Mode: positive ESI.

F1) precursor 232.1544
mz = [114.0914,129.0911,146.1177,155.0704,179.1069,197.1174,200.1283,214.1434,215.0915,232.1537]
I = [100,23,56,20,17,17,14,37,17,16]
label = ["C6H12NO+","C7H13O2+","C7H16NO2+ (loss of C4H6O2)","C8H11O3+ (loss of C3H11NO)","C11H15O2+ (loss of 2 H2O + NH3)","C11H17O3+ (loss of H2O + NH3)","C10H18NO3+ (loss of CH4O)","C11H20NO3+ (loss of H2O)","","C11H22NO4+ precursor"]
What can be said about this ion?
Composition C11H22NO4+; not identified further. Confidence 1.00. It comes off at 4.5 min.

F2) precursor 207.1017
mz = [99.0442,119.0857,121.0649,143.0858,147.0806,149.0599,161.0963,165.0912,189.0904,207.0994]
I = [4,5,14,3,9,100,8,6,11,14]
label = ["C5H7O2+","C9H11+ (loss of C3H4O3)","C8H9O+ (loss of C4H6O2)","","C10H11O+ (loss of C2H4O2)","C9H9O2+ (loss of C3H6O)","C11H13O+ (loss of CH2O2)","C10H13O2+ (loss of C2H2O)","C12H13O2+ (loss of H2O)","C12H15O3+ precursor"]
Identity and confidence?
Composition C12H15O3+; not identified further. Confidence 0.99. It comes off at 4.4 min.

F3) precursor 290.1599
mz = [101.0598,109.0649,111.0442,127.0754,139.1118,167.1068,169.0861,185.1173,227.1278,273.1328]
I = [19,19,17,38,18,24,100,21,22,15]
label = ["C5H9O2+","C7H9O+","C6H7O2+","C7H11O2+","C9H15O+","C10H15O2+","C9H13O3+","C10H17O3+","C12H19O4+ (loss of CH5NO2)","C13H21O6+ (loss of NH3)"]
What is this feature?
Composition C13H24NO6+; not identified further. Confidence 0.99. It comes off at 4.2 min.

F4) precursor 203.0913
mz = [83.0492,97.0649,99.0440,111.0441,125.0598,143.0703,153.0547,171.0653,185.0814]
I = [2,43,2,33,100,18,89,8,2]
label = ["","C6H9O+","","C6H7O2+ (loss of C3H8O3)","C7H9O2+ (loss of C2H6O3)","C7H11O3+ (loss of C2H4O2)","C8H9O3+ (loss of CH6O2)","C8H11O4+ (loss of CH4O)",""]
Annotation?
Ion C9H15O5+, likely [M+H]+ of C9H14O5; structure open. Confidence 0.92. It comes off at 4.2 min.

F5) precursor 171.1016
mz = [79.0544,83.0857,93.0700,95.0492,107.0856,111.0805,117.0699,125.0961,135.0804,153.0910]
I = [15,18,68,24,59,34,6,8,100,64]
label = ["C6H7+ (loss of C3H8O3)","C6H11+ (loss of C3H4O3)","C7H9+ (loss of C2H6O3)","C6H7O+ (loss of C3H8O2)","C8H11+ (loss of CH2O2 + H2O)","C7H11O+ (loss of C2H4O2)","C9H9+ (loss of 3 H2O)","C8H13O+ (loss of CH2O2)","C9H11O+ (loss of 2 H2O)","C9H13O2+ (loss of H2O)"]
What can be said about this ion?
Composition C9H15O3+; not identified further. Confidence 1.00. It comes off at 4.2 min.

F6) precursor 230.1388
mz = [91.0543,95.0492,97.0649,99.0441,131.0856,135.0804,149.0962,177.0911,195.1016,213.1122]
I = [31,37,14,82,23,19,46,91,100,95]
label = ["C7H7+","C6H7O+","C6H9O+","C5H7O2+","C10H11+ (loss of CH9NO4)","C9H11O+ (loss of C2H9NO3)","C10H13O+ (loss of CH7NO3)","C11H13O2+ (loss of 2 H2O + NH3)","C11H15O3+ (loss of H2O + NH3)","C11H17O4+ (loss of NH3)"]
What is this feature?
Ion C11H20NO4+, likely [M+NH4]+ of C11H16O4; structure open. Class: Lactones. Confidence 0.97. It comes off at 4.2 min.
Ranked candidates for C11H16O4 [M+NH4]+: 1-(2-methyl-5-oxooxolan-2-yl)hexane-2,5-dione, CC(=O)CCC(=O)CC1(C)CCC(=O)O1, p=44%; 5-(3-oxobutyl)-5-(2-oxopropyl)oxolan-2-one, CC(=O)CCC1(CC(C)=O)CCC(=O)O1, p=14%; C=C1CC(C(C)=O)C(C)(CCC(=O)O)O1, p=5%; 4-[(2-methyl-5-oxooxolan-2-yl)methyl]pent-4-enoic acid, C=C(CCC(=O)O)CC1(C)CCC(=O)O1, p=4%; other, p=33%

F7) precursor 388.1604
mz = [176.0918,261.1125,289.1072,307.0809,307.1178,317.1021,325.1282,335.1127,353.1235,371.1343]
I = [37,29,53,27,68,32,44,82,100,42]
label = ["C7H14NO4+","C15H17O4+","C16H17O5+ (loss of CH9NO4)","C15H15O7+ (loss of C2H11NO2)","C16H19O6+ (loss of CH7NO3)","C17H17O6+ (loss of H9NO3)","C16H21O7+ (loss of CH5NO2)","C17H19O7+ (loss of 2 H2O + NH3)","C17H21O8+ (loss of H2O + NH3)","C17H23O9+ (loss of NH3)"]
Best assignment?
Composition C17H26NO9+; not identified further. Class: Prenol lipids. Confidence 1.00. It comes off at 4.3 min.

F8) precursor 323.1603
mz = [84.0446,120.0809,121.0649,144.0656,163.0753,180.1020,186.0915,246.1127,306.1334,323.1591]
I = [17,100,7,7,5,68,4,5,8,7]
label = ["C4H6NO+","C8H10N+","C8H9O+","C6H10NO3+","C10H11O2+","C10H14NO2+","C12H12NO+","C14H16NO3+ (loss of C2H7NO2)","C16H20NO5+ (loss of NH3)","C16H23N2O5+ precursor"]
What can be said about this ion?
Composition C16H23N2O5+; not identified further. Class: Carboxylic acids and derivatives. Confidence 1.00. It comes off at 4.4 min.

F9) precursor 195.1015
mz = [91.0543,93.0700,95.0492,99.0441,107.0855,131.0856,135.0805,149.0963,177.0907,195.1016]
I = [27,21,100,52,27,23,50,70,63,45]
label = ["C7H7+","C7H9+","C6H7O+","C5H7O2+ (loss of C6H8O)","C8H11+ (loss of C3H4O3)","C10H11+ (loss of CH2O2 + H2O)","C9H11O+ (loss of C2H4O2)","C10H13O+ (loss of CH2O2)","C11H13O2+ (loss of H2O)","C11H15O3+ precursor"]
Which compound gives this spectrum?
Composition C11H15O3+; not identified further. Possibly formed in the source. Confidence 1.00. It comes off at 4.2 min.

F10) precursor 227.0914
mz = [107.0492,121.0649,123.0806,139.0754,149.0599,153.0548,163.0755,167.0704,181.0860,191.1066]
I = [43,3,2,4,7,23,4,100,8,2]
label = ["C7H7O+","","","","C9H9O2+ (loss of C2H6O3)","C8H9O3+ (loss of C3H6O2)","","C9H11O3+ (loss of C2H4O2)","C10H13O3+ (loss of CH2O2)",""]
Best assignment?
Composition C11H15O5+; not identified further. Confidence 1.00. It comes off at 4.3 min.

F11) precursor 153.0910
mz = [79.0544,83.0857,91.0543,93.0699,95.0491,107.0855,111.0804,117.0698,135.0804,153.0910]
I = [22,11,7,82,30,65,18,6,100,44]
label = ["C6H7+ (loss of C3H6O2)","C6H11+ (loss of C3H2O2)","C7H7+ (loss of C2H6O2)","C7H9+ (loss of C2H4O2)","C6H7O+ (loss of C3H6O)","C8H11+ (loss of CH2O2)","C7H11O+ (loss of C2H2O)","C9H9+ (loss of 2 H2O)","C9H11O+ (loss of H2O)","C9H13O2+ precursor"]
What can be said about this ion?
Composition C9H13O2+; not identified further. Possibly formed in the source. Confidence 1.00. It comes off at 4.2 min.

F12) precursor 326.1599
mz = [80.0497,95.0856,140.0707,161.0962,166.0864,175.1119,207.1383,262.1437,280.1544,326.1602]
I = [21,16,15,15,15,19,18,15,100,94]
label = ["C5H6N+","C7H11+","C7H10NO2+","C11H13O+","C9H12NO2+","C12H15O+","C13H19O2+","C15H20NO3+ (loss of CH2O2 + H2O)","C15H22NO4+ (loss of CH2O2)","C16H24NO6+ precursor"]
What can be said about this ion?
Level 3: related to the [M+H]+ ion of 3-Pyrrolidineacetic acid, 2-carboxy-4-[(1Z,3E,5R)-5-carboxy-1-methyl-1,3-hexadien-1-yl]-, (2S,3S,4S)-, CC(=CC=CC(C)C(=O)O)C1CNC(C(=O)O)C1CC(=O)O, with +CH2 (+14.0157 Da). Formula C16H23NO6, [M+H]+. Probably one more CH2 (methylated form or homolog); the site is not known. The link is tentative. It comes off at 4.4 min.

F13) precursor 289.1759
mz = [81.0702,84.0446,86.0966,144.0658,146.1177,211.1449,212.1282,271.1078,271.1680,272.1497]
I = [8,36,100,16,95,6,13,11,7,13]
label = ["C6H9+","C4H6NO+","C5H12N+","C6H10NO3+","C7H16NO2+","C11H19N2O2+ (loss of C2H6O3)","C11H18NO3+ (loss of C2H7NO2)","","","C13H22NO5+ (loss of NH3)"]
Annotation?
Ion C13H25N2O5+, likely [M+H]+ of C13H24N2O5; structure open. Class: Carboxylic acids and derivatives. Confidence 0.96. It comes off at 4.1 min.
Ranked candidates for C13H24N2O5 [M+H]+: COC(=O)C(N)CCC(=O)NC(CC(C)C)C(=O)OC (in silico), p=13%; other, p=87%

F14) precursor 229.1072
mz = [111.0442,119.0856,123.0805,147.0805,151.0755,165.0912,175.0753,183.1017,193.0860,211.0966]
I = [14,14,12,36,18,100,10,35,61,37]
label = ["C6H7O2+","C9H11+","C8H11O+","C10H11O+ (loss of CH6O4)","C9H11O2+ (loss of C2H6O3)","C10H13O2+ (loss of CH2O2 + H2O)","C11H11O2+ (loss of 3 H2O)","C10H15O3+ (loss of CH2O2)","C11H13O3+ (loss of 2 H2O)","C11H15O4+ (loss of H2O)"]
What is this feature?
Ion C11H17O5+, likely [M+H]+ of C11H16O5; structure open. Confidence 0.90. It comes off at 4.3 min.

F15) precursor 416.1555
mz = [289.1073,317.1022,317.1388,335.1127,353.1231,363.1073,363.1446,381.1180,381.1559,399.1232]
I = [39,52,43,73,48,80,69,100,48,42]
label = ["C16H17O5+","C17H17O6+ (loss of CH9NO4)","","C17H19O7+ (loss of CH7NO3)","C17H21O8+ (loss of CH5NO2)","C18H19O8+ (loss of 2 H2O + NH3)","","C18H21O9+ (loss of H2O + NH3)","",""]
Identity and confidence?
Ion C18H26NO10+, likely [M+NH4]+ of C18H22O10; structure open. Confidence 0.98. It comes off at 4.4 min.

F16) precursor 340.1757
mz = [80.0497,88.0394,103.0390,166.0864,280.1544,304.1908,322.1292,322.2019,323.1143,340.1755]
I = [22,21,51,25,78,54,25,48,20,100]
label = ["C5H6N+","C3H6NO2+","C4H7O3+","C9H12NO2+","C15H22NO4+ (loss of C2H4O2)","","","","","C17H26NO6+ precursor"]
Annotation?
Composition C17H26NO6+; not identified further. Confidence 0.98. It comes off at 4.4 min.

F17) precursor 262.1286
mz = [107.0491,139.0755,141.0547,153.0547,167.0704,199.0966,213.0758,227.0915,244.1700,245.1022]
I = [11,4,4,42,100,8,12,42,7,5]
label = ["C7H7O+","C8H11O2+","C7H9O3+","C8H9O3+","C9H11O3+ (loss of C2H9NO3)","C10H15O4+ (loss of CH5NO2)","C10H13O5+ (loss of CH7NO)","C11H15O5+ (loss of H2O + NH3)","","C11H17O6+ (loss of NH3)"]
Identity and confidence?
Ion C11H20NO6+, likely [M+NH4]+ of C11H16O6; structure open. Confidence 0.99. It comes off at 4.3 min.

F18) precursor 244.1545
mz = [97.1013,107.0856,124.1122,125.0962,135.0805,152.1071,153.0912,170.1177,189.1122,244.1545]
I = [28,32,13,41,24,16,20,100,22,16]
label = ["C7H13+","C8H11+","C8H14N+","C8H13O+","C9H11O+","C9H14NO+ (loss of C3H8O3)","C9H13O2+ (loss of C3H9NO2)","C9H16NO2+ (loss of C3H6O2)","C9H17O4+ (loss of C3H5N)","C12H22NO4+ precursor"]
What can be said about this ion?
Composition C12H22NO4+; not identified further. Confidence 1.00. It comes off at 4.3 min.

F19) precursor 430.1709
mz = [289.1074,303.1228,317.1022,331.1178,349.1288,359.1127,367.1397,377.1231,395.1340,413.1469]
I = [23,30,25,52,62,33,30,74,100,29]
label = ["C16H17O5+","C17H19O5+","C17H17O6+","C18H19O6+ (loss of CH9NO4)","C18H21O7+ (loss of CH7NO3)","C19H19O7+ (loss of H9NO3)","C18H23O8+ (loss of CH5NO2)","C19H21O8+ (loss of 2 H2O + NH3)","C19H23O9+ (loss of H2O + NH3)",""]
Best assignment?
Ion C19H28NO10+, likely [M+NH4]+ of C19H24O10; structure open. Confidence 0.96. It comes off at 4.4 min.

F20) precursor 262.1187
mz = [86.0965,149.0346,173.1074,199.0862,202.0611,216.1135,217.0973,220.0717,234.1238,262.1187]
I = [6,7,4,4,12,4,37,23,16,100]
label = ["C5H12N+","C7H5N2O2+","C11H13N2+ (loss of C2H3NO3)","C12H11N2O+ (loss of CH5NO2)","C10H8N3O2+ (loss of C3H8O)","C12H14N3O+ (loss of CH2O2)","C12H13N2O2+ (loss of CH3NO)","C10H10N3O3+ (loss of C3H6)","C12H16N3O2+ (loss of CO)","C13H16N3O3+ precursor"]
Which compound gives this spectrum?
Neutral formula C13H15N3O3 ([M+H]+); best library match Imazapyr, SMILES CC(C)C1(C)N=C(c2ncccc2C(=O)O)NC1=O. It comes off at 4.4 min.

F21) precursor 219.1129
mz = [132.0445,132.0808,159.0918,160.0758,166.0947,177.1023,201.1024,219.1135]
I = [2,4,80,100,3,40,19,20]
label = ["","C9H10N+ (loss of C3H5NO2)","C10H11N2+ (loss of C2H4O2)","C10H10NO+ (loss of C2H5NO)","","C10H13N2O+ (loss of C2H2O)","C12H13N2O+ (loss of H2O)","C12H15N2O2+ precursor"]
Identity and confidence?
Ion C12H15N2O2+, likely [M+H]+ of C12H14N2O2; structure open. Class: Indoles and derivatives. Confidence 1.00. It comes off at 4.4 min.
Ranked candidates for C12H14N2O2 [M+H]+: N-Acetylserotonin, CC(=O)NCCc1c[nH]c2ccc(O)cc12, p=11%; 3a-acetoxyl-1,2,3,3a,8,8a-hexahydropyrrolo-[2,3-b]indol, CC(=O)OC12CCNC1Nc1ccccc12, p=3%; other, p=86%

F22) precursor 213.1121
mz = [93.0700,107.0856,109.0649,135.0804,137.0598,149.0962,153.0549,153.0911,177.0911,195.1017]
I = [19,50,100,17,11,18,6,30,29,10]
label = ["C7H9+","C8H11+","C7H9O+","C9H11O+ (loss of C2H6O3)","C8H9O2+ (loss of C3H8O2)","C10H13O+ (loss of CH2O2 + H2O)","C8H9O3+ (loss of C3H8O)","C9H13O2+ (loss of C2H4O2)","C11H13O2+ (loss of 2 H2O)","C11H15O3+ (loss of H2O)"]
Identity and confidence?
Composition C11H17O4+; not identified further. Confidence 1.00. It comes off at 4.3 min.

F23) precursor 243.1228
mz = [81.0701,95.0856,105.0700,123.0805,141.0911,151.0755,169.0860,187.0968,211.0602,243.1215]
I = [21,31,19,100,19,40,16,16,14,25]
label = ["C6H9+","C7H11+","C8H9+","C8H11O+","C8H13O2+","C9H11O2+ (loss of C3H8O3)","C9H13O3+ (loss of C3H6O2)","C9H15O4+ (loss of C3H4O)","","C12H19O5+ precursor"]
What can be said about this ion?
Composition C12H19O5+; not identified further. Another ion of the same compound would help confirm this. Confidence 0.90. It comes off at 4.3 min.

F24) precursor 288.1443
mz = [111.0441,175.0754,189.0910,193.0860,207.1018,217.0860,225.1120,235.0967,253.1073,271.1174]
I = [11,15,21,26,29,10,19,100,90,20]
label = ["C6H7O2+","C11H11O2+","C12H13O2+ (loss of CH9NO4)","C11H13O3+ (loss of C2H9NO3)","C12H15O3+ (loss of CH7NO3)","C13H13O3+ (loss of H9NO3)","C12H17O4+ (loss of CH5NO2)","C13H15O4+ (loss of 2 H2O + NH3)","C13H17O5+ (loss of H2O + NH3)","C13H19O6+ (loss of NH3)"]
Identity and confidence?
Composition C13H22NO6+; not identified further. Confidence 1.00. It comes off at 4.3 min.

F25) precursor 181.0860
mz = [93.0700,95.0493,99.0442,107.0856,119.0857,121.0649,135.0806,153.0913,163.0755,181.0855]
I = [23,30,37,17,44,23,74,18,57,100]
label = ["C7H9+ (loss of C3H4O3)","C6H7O+ (loss of C4H6O2)","C5H7O2+ (loss of C5H6O)","C8H11+ (loss of C2H2O3)","C9H11+ (loss of CH2O3)","C8H9O+ (loss of C2H4O2)","C9H11O+ (loss of CH2O2)","C9H13O2+ (loss of CO)","C10H11O2+ (loss of H2O)","C10H13O3+ precursor"]
Identity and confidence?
Composition C10H13O3+; not identified further. Possibly formed in the source. Confidence 1.00. It comes off at 4.2 min.

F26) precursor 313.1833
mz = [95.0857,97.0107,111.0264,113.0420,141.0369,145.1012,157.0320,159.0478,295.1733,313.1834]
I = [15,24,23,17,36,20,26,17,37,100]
label = ["C7H11+","C5H5S+","C6H7S+","C6H9S+","C7H9OS+","C11H13+","C7H9O2S+","C7H11O2S+","C17H27O2S+ (loss of H2O)","C17H29O3S+ precursor"]
Best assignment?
Tentative composition C17H29O3S+. Confidence 0.85. It comes off at 4.4 min.

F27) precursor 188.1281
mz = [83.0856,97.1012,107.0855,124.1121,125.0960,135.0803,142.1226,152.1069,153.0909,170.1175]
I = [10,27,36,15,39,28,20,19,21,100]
label = ["C6H11+","C7H13+ (loss of C2H5NO3)","C8H11+ (loss of CH7NO3)","C8H14N+ (loss of CH2O2 + H2O)","C8H13O+ (loss of CH5NO2)","C9H11O+ (loss of 2 H2O + NH3)","C8H16NO+ (loss of CH2O2)","C9H14NO+ (loss of 2 H2O)","C9H13O2+ (loss of H2O + NH3)","C9H16NO2+ (loss of H2O)"]
What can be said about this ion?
Ion C9H18NO3+, likely [M+H]+ of C9H17NO3; structure open. Class: Fatty Acyls. Confidence 0.98. It comes off at 4.5 min.
Ranked candidates for C9H17NO3 [M+H]+: 9-amino-9-oxononanoic acid, NC(=O)CCCCCCCC(=O)O, p=33%; 8-amino-7-oxononanoic acid, CC(N)C(=O)CCCCCC(=O)O, p=7%; 8-amino-2-methyl-8-oxooctanoic acid, CC(CCCCCC(N)=O)C(=O)O, p=5%; other, p=55%

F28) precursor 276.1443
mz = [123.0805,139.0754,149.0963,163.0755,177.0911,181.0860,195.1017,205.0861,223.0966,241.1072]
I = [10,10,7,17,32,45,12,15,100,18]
label = ["C8H11O+","C8H11O2+","C10H13O+","C10H11O2+","C11H13O2+ (loss of CH9NO4)","C10H13O3+ (loss of C2H9NO3)","C11H15O3+ (loss of CH7NO3)","C12H13O3+ (loss of H9NO3)","C12H15O4+ (loss of 2 H2O + NH3)","C12H17O5+ (loss of H2O + NH3)"]
Which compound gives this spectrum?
Composition C12H22NO6+; not identified further. Confidence 1.00. It comes off at 4.4 min.

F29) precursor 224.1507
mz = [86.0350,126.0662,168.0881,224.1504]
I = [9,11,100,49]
label = ["","C5H8N3O+ (loss of C5H10N2)","C6H10N5O+ (loss of C4H8)","C10H18N5O+ precursor"]
Annotation?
Ion C10H18N5O+, likely [M+H]+ of C10H17N5O; structure open. Class: Triazines. Confidence 1.00. It comes off at 4.2 min.
Ranked candidates for C10H17N5O [M+H]+: CC(C)(C)Nc1nc(NC2CC2)nc(=O)[nH]1, p=49%; C=CCOc1nc(N)nc(NC(C)(C)C)n1 (in silico), p=4%; other, p=47%

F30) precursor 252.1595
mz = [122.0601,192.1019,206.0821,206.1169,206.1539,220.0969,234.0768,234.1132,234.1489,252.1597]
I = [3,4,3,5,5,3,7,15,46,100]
label = ["C7H8NO+","C11H14NO2+ (loss of C3H8O)","","C12H16NO2+ (loss of C2H6O)","C13H20NO+ (loss of CH2O2)","","","","C14H20NO2+ (loss of H2O)","C14H22NO3+ precursor"]
Best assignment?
Composition C14H22NO3+; not identified further. Confidence 0.99. It comes off at 4.3 min.

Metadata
Instrument: Q Exactive
Preparation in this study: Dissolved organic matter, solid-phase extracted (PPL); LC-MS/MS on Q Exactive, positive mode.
Method: Q Exactive, positive mode, MS2
Material: dissolved organic matter
Title: DOM Interlab-LCMS Lab1
Keywords: DOM, Interlab compariso
Accession: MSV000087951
